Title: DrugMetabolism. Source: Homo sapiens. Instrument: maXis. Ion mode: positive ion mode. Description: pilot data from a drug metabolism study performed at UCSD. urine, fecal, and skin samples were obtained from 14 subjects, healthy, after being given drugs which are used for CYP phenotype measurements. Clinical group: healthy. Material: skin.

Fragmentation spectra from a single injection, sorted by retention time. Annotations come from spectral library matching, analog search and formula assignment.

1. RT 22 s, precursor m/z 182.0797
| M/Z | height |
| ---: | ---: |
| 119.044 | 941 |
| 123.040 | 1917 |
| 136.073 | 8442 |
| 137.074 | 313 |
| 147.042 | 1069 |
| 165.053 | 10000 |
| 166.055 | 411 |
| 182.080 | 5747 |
Putatively Tyrosine (C9H11NO3, [M+H]+): NC(Cc1ccc(O)cc1)C(=O)O. Class: Organic acids and derivatives > Carboxylic acids and derivatives.
Assigned peaks: 147.042 C9H7O2+ (loss of H2O + NH3); 165.053 C9H9O3+ (loss of NH3); 182.080 C9H12NO3+ (precursor)

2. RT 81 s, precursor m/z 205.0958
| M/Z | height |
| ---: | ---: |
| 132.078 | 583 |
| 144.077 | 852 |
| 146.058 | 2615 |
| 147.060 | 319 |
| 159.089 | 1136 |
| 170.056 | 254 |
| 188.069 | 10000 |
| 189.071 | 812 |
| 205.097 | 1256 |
Putatively Tryptophan (C11H12N2O2, [M+H]+): NC(Cc1c[nH]c2ccccc12)C(=O)O The spectrum does not separate it from O=C(O)CNCc1c[nH]c2ccccc12. Belongs to Indoles and derivatives.
Assigned peaks: 146.058 C9H8NO+ (loss of C2H5NO); 159.089 C10H11N2+ (loss of CH2O2); 188.069 C11H10NO2+ (loss of NH3); 205.097 C11H13N2O2+ (precursor)

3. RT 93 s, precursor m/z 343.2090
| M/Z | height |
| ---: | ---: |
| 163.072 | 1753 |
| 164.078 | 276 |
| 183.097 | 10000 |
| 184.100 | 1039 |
Composition C16H32NaO6+; not identified further.
Assigned peaks: 183.097 C8H16NaO3+ (loss of C8H16O3)

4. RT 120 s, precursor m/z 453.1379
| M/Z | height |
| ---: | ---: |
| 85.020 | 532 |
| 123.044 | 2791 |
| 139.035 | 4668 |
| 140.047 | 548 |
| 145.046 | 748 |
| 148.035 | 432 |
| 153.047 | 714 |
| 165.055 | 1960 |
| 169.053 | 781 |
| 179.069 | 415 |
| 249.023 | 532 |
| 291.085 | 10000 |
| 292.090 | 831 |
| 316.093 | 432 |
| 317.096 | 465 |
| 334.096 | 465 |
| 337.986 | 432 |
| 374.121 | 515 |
Ion C21H25O11+, likely [M+H]+ of C21H24O11; structure open. Likely class: Flavonoids.
Assigned peaks: 123.044 C7H7O2+; 165.055 C9H9O3+; 179.069 C10H11O3+; 249.023 C8H9O9+; 291.085 C15H15O6+ (loss of C6H10O5)
Ranked candidates for C21H24O11 [M+H]+: Catechin 7-O-glucopyranoside, OCC1OC(Oc2cc(O)c3c(c2)OC(c2ccc(O)c(O)c2)C(O)C3)C(O)C(O)C1O, p=0.20; Catechin-5-O-glucoside, OCC1OC(Oc2cc(O)cc3c2CC(O)C(c2ccc(O)c(O)c2)O3)C(O)C(O)C1O, p=0.18; Catechin 3-O-glucose, OCC1OC(OC2Cc3c(O)cc(O)cc3OC2c2ccc(O)c(O)c2)C(O)C(O)C1O, p=0.06; OCC1OC(Oc2cc(O)c3c(c2)OC(c2cc(O)cc(O)c2)C(O)C3)C(O)C(O)C1O, p=0.05; something else, p=0.51

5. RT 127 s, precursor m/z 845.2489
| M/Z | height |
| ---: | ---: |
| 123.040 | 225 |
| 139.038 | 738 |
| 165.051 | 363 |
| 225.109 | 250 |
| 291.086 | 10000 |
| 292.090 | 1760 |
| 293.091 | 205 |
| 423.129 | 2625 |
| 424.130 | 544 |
Composition C40H45O20+; not identified further. Likely class: Flavonoids.
Assigned peaks: 139.038 C7H7O3+; 291.086 C15H15O6+
Ranked candidates for C20H22O10 [2M+H]+: Oc1ccc(C2Oc3cc(OC4OCC(O)C(O)C4O)cc(O)c3CC2O)cc1O, p=0.30; OCC1OC(Oc2cc(O)c3c(c2)OC(c2ccc(O)c(O)c2)C(O)C3)C(O)C1O, p=0.08; something else, p=0.62

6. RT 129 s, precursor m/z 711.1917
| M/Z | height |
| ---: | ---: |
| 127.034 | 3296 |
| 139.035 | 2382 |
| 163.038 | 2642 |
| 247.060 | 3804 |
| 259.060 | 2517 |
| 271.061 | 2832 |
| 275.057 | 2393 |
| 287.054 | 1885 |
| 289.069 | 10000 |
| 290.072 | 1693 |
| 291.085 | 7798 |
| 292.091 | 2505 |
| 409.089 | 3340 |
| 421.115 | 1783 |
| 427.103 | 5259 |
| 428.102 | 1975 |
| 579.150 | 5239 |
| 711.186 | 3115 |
Ion C35H35O16+, likely [M+H]+ of C35H34O16; structure open. Likely class: Flavonoids.
Assigned peaks: 163.038 C9H7O3+; 247.060 C13H11O5+; 259.060 C14H11O5+; 271.061 C15H11O5+; 275.057 C14H11O6+; 287.054 C15H11O6+; 289.069 C15H13O6+; 291.085 C15H15O6+; 409.089 C22H17O8+; 579.150 C30H27O12+ (loss of C5H8O4); 711.186 C35H35O16+ (precursor)
Ranked candidates for C35H34O16 [M+H]+: Oc1cc(O)c2c(c1)OC(c1ccc(O)c(O)c1)C(OC1OCC(O)C(O)C1O)C2c1c(O)cc(O)c2c1OC(c1ccc(O)c(O)c1)C(O)C2 (in silico), p=0.09; Oc1cc(O)c2c(c1)OC(c1ccc(O)c(O)c1)C(O)C2c1c(OC2OCC(O)C(O)C2O)cc(O)c2c1OC(c1ccc(O)c(O)c1)C(O)C2, p=0.07; something else, p=0.84

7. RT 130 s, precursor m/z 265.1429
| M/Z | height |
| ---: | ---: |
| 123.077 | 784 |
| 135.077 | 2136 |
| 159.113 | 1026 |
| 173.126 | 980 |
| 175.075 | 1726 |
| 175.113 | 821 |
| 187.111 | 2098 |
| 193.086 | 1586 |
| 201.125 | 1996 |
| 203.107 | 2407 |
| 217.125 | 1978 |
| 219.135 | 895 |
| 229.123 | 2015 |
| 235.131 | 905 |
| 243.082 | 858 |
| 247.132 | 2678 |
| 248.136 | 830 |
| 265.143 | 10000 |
Composition C15H21O4+; not identified further.
Assigned peaks: 175.075 C11H11O2+ (loss of C4H10O2); 187.111 C13H15O+ (loss of C2H6O3); 193.086 C11H13O3+ (loss of C4H8O); 201.125 C14H17O+ (loss of CH2O2 + H2O); 203.107 C13H15O2+ (loss of C2H6O2); 219.135 C14H19O2+ (loss of CH2O2); 229.123 C15H17O2+ (loss of 2 H2O); 235.131 C14H19O3+ (loss of CH2O); 247.132 C15H19O3+ (loss of H2O); 265.143 C15H21O4+ (precursor)

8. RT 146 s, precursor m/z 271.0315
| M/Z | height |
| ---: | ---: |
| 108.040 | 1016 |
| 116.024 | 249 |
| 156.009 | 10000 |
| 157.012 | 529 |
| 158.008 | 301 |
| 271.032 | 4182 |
Putatively sulfamethizole (C9H10N4O2S2, [M+H]+): Cc1nnc(NS(=O)(=O)c2ccc(N)cc2)s1. Compound class: Benzenoids / Benzene and substituted derivatives.
Assigned peaks: 158.008 C6H8NS2+ (loss of C3H3N3O2); 271.032 C9H11N4O2S2+ (precursor)

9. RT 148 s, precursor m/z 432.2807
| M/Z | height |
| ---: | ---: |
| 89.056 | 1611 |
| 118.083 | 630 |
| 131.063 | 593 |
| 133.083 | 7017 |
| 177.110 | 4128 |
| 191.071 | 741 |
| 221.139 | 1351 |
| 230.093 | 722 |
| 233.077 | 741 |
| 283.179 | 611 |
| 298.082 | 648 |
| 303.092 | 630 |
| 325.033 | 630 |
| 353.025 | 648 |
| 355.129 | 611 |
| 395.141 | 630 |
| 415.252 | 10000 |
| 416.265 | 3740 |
Composition C18H42NO10+; not identified further. This ion alone may not settle the call.
Assigned peaks: 177.110 C8H17O4+; 221.139 C10H21O5+; 415.252 C18H39O10+ (loss of NH3)

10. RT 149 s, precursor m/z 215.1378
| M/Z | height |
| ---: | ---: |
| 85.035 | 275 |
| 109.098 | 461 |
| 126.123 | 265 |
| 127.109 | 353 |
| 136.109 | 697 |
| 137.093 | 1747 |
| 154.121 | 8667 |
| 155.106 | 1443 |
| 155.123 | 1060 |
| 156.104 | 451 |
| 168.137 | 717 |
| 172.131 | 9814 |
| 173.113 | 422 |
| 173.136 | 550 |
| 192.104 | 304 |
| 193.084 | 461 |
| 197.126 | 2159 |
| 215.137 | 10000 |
Ion C10H19N2O3+, likely [M+H]+ of C10H18N2O3; structure open.
Assigned peaks: 137.093 C4H13N2O3+ (loss of C6H6); 154.121 C9H16NO+ (loss of CH3NO2); 155.106 C9H15O2+ (loss of CH4N2O); 172.131 C9H18NO2+ (loss of HNCO); 197.126 C10H17N2O2+ (loss of H2O); 215.137 C10H19N2O3+ (precursor)
Ranked candidates for C10H18N2O3 [M+H]+: Dethiobiotin, CC1NC(=O)NC1CCCCCC(=O)O, p=0.38; 2-[1-[(carbamoylamino)methyl]cyclohexyl]acetic acid, NC(=O)NCC1(CC(=O)O)CCCCC1, p=0.16; something else, p=0.46

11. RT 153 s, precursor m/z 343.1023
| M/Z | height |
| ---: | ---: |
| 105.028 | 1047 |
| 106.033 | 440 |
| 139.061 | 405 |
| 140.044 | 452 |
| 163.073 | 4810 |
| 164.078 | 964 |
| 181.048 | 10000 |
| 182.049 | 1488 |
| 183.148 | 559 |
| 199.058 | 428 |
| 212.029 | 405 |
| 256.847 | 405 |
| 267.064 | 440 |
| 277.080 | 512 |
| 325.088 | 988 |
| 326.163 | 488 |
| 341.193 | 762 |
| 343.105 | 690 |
Composition C15H19O9+; not identified further.
Assigned peaks: 139.061 C4H11O5+; 163.073 C10H11O2+ (loss of C5H8O7); 181.048 C9H9O4+ (loss of C6H10O5); 199.058 C9H11O5+ (loss of C6H8O4); 325.088 C15H17O8+ (loss of H2O); 343.105 C15H19O9+ (precursor)

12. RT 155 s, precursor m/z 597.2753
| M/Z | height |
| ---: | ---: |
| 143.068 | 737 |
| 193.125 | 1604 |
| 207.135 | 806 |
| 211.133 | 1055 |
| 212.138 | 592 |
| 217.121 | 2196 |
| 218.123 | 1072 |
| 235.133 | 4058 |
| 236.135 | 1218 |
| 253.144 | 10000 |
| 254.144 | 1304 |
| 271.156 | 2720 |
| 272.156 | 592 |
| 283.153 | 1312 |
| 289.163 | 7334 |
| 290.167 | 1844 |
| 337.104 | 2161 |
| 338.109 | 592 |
Ion C26H45O15+, likely [M+H]+ of C26H44O15; structure open.
Assigned peaks: 143.068 C7H11O3+; 211.133 C12H19O3+; 217.121 C14H17O2+; 235.133 C14H19O3+; 253.144 C14H21O4+; 283.153 C15H23O5+; 289.163 C14H25O6+

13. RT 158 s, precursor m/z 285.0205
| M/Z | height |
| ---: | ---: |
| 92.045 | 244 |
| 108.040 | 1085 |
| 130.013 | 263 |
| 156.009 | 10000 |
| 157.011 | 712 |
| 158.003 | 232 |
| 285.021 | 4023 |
C10H9ClN4O2S, seen as [M+H]+; assigned to Sulfachloropyridazine, Nc1ccc(S(=O)(=O)Nc2ccc(Cl)nn2)cc1. Likely class: Benzene and substituted derivatives.
Ranked candidates for C10H9ClN4O2S [M+H]+: Sulfachloropyridazine, Nc1ccc(S(=O)(=O)Nc2ccc(Cl)nn2)cc1, p=0.91; Sulfaclozine, Nc1ccc(S(=O)(=O)Nc2cncc(Cl)n2)cc1, p=0.04; something else, p=0.05

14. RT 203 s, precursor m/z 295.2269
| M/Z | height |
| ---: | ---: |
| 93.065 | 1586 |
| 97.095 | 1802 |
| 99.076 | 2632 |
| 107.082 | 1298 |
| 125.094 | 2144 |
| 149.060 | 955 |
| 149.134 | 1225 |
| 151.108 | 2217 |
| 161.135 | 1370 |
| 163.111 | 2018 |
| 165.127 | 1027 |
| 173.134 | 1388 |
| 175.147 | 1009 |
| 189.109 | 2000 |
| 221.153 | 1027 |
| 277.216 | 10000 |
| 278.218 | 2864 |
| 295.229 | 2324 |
Composition C18H31O3+; not identified further.
Assigned peaks: 125.094 C8H13O+ (loss of C10H18O2); 149.060 C9H9O2+ (loss of C9H22O); 149.134 C11H17+ (loss of C7H14O3); 163.111 C11H15O+ (loss of C7H16O2); 165.127 C11H17O+ (loss of C7H14O2); 175.147 C13H19+ (loss of C5H12O3); 221.153 C14H21O2+ (loss of C4H10O); 277.216 C18H29O2+ (loss of H2O); 295.229 C18H31O3+ (precursor)

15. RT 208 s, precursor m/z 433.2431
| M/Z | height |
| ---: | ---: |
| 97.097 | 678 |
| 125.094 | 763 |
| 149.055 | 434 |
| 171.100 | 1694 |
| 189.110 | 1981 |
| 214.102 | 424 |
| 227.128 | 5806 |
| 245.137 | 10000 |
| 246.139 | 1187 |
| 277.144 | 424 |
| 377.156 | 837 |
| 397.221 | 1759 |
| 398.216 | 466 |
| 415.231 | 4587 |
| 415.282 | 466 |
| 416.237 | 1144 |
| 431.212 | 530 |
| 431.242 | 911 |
Tentative composition C21H37O9+.
Assigned peaks: 125.094 C8H13O+; 171.100 C9H15O3+; 189.110 C9H17O4+; 227.128 C12H19O4+; 245.137 C12H21O5+ (loss of C9H16O4); 397.221 C21H33O7+ (loss of 2 H2O); 415.231 C21H35O8+ (loss of H2O)

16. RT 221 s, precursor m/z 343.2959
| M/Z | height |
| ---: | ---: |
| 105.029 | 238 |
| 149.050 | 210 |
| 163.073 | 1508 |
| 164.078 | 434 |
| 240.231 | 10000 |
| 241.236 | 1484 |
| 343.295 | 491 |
Composition C19H39N2O3+; not identified further. Likely class: Carboxylic acids and derivatives.
Assigned peaks: 240.231 C15H30NO+ (loss of C4H9NO2); 343.295 C19H39N2O3+ (precursor)

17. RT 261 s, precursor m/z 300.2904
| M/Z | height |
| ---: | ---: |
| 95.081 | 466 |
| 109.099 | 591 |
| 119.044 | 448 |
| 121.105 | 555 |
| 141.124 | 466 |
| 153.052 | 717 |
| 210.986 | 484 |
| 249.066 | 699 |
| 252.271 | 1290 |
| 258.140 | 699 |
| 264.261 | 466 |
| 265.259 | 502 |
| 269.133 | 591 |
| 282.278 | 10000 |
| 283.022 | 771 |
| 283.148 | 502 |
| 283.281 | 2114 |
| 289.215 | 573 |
Composition C18H38NO2+; not identified further.
Assigned peaks: 109.099 C8H13+ (loss of C10H25NO2); 282.278 C18H36NO+ (loss of H2O)

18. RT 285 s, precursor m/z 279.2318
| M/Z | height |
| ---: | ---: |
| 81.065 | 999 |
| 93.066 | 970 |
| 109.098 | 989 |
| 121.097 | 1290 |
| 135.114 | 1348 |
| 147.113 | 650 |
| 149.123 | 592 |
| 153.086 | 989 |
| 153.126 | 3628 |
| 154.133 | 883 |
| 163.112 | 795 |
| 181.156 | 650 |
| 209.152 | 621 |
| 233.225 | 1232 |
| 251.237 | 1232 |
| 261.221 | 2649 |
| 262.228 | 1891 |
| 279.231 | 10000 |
Composition C18H31O2+; not identified further.
Assigned peaks: 153.126 C10H17O+ (loss of C8H14O); 163.112 C11H15O+ (loss of C7H16O); 181.156 C12H21O+ (loss of C6H10O); 209.152 C13H21O2+ (loss of C5H10); 233.225 C17H29+ (loss of CH2O2); 251.237 C17H31O+ (loss of CO); 261.221 C18H29O+ (loss of H2O); 279.231 C18H31O2+ (precursor)

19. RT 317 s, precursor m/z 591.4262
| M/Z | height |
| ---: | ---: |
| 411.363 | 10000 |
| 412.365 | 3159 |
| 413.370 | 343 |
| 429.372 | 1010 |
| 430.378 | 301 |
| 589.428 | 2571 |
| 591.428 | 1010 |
Ion C35H59O7+, likely [M+H]+ of C35H58O7; structure open.
Assigned peaks: 411.363 C29H47O+ (loss of C6H12O6); 429.372 C29H49O2+ (loss of C6H10O5); 591.428 C35H59O7+ (precursor)
Ranked candidates for C35H58O7 [M+H]+: CCC(CCC(C)C1CCC2C3C(=O)C=C4CC(OC5OC(CO)C(O)C(O)C5O)CCC4(C)C3CCC12C)C(C)C, p=0.47; something else, p=0.53

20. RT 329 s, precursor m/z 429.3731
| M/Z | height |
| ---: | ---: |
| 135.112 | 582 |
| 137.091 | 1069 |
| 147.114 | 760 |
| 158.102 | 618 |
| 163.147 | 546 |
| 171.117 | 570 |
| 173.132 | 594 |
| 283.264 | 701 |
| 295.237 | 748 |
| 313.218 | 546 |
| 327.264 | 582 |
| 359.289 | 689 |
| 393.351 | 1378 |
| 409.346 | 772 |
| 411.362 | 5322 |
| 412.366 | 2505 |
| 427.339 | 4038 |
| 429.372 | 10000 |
Composition C29H49O2+; not identified further.
Assigned peaks: 163.147 C12H19+; 171.117 C13H15+; 173.132 C13H17+; 283.264 C18H35O2+ (loss of C11H14); 327.264 C23H35O+ (loss of C6H14O); 393.351 C29H45+ (loss of 2 H2O); 411.362 C29H47O+ (loss of H2O); 429.372 C29H49O2+ (precursor)

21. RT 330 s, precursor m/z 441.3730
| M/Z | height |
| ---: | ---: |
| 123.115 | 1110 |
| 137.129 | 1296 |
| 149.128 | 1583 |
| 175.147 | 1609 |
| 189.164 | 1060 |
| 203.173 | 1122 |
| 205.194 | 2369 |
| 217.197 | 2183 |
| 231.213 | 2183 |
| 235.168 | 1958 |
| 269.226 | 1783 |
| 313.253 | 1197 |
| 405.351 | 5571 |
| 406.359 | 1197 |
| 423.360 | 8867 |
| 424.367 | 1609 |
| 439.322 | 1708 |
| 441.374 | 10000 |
Composition C30H49O2+; not identified further.
Assigned peaks: 123.115 C9H15+; 175.147 C13H19+; 189.164 C14H21+; 205.194 C15H25+; 235.168 C15H23O2+; 269.226 C20H29+ (loss of C10H20O2); 313.253 C22H33O+ (loss of C8H16O); 405.351 C30H45+ (loss of 2 H2O); 423.360 C30H47O+ (loss of H2O); 441.374 C30H49O2+ (precursor)

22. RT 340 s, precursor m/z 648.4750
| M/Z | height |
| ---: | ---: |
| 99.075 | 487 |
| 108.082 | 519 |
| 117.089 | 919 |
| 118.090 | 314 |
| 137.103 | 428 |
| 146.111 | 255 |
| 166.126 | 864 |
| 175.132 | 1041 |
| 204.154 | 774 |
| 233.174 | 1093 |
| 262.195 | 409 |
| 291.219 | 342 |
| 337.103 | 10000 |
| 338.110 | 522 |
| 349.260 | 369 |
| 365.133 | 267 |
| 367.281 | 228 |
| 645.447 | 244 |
Unassigned.

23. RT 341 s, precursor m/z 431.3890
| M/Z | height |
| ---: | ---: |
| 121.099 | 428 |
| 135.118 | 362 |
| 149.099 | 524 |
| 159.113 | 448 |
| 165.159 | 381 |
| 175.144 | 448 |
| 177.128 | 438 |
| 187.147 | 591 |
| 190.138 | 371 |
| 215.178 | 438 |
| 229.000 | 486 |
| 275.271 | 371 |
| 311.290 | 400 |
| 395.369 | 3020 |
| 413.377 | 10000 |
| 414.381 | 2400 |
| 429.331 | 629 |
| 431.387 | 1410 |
Composition C29H51O2+; not identified further.
Assigned peaks: 177.128 C12H17O+; 187.147 C14H19+; 215.178 C16H23+; 311.290 C20H39O2+ (loss of C9H12); 395.369 C29H47+ (loss of 2 H2O); 413.377 C29H49O+ (loss of H2O); 431.387 C29H51O2+ (precursor)

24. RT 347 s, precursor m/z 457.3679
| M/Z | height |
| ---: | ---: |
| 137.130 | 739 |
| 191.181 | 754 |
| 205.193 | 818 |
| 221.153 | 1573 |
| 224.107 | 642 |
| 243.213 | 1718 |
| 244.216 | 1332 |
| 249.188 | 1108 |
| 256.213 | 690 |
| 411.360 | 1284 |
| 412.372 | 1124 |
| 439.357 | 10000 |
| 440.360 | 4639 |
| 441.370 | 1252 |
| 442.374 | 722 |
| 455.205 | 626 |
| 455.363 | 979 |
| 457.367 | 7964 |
Composition C30H49O3+; not identified further.
Assigned peaks: 137.130 C10H17+; 205.193 C15H25+; 221.153 C14H21O2+; 411.360 C29H47O+ (loss of CH2O2); 439.357 C30H47O2+ (loss of H2O)

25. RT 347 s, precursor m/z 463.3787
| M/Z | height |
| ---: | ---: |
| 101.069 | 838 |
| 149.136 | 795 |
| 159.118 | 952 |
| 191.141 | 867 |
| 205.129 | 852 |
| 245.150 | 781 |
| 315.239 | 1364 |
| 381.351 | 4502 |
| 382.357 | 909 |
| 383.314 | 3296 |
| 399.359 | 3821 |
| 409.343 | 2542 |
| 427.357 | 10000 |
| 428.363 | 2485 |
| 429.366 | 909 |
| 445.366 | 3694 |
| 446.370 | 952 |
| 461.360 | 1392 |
Tentative composition C29H51O4+.
Assigned peaks: 191.141 C13H19O+; 245.150 C16H21O2+; 381.351 C28H45+ (loss of CH6O4); 383.314 C23H43O4+ (loss of C6H8); 399.359 C28H47O+ (loss of CH2O2 + H2O); 409.343 C29H45O+ (loss of 3 H2O); 427.357 C29H47O2+ (loss of 2 H2O); 445.366 C29H49O3+ (loss of H2O)
